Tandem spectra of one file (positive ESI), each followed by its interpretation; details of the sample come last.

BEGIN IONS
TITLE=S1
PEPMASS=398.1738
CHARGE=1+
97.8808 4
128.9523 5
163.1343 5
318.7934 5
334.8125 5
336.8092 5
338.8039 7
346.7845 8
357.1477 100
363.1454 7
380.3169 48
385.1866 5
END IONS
Unknown. It comes off at 13.1 min.

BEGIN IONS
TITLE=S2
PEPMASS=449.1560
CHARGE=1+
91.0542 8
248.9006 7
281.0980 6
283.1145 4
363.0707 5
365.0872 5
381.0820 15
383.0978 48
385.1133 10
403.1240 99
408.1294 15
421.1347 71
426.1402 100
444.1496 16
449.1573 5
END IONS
Unknown. It comes off at 13.1 min.

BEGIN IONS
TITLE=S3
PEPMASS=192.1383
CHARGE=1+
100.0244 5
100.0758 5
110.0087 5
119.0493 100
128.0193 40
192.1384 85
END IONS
Composition C12H18NO+; not identified further. Class: Benzene and substituted derivatives. It comes off at 13.2 min.

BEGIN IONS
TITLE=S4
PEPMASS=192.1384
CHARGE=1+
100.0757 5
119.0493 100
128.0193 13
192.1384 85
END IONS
Composition C12H18NO+; not identified further. Class: Benzene and substituted derivatives. It comes off at 13.2 min.

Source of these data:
Source given for the study: environmental samples
MS platform: Q Exactive
Preparation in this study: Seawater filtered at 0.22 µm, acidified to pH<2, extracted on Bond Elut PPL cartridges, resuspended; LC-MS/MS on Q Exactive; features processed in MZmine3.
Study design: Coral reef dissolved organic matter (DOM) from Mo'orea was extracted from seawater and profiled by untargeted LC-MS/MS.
Material: seawater DOM (PPL extract)
Setting: coral reef, Mo'orea
Method: Q Exactive LC-MS/MS, PPL extract
Study: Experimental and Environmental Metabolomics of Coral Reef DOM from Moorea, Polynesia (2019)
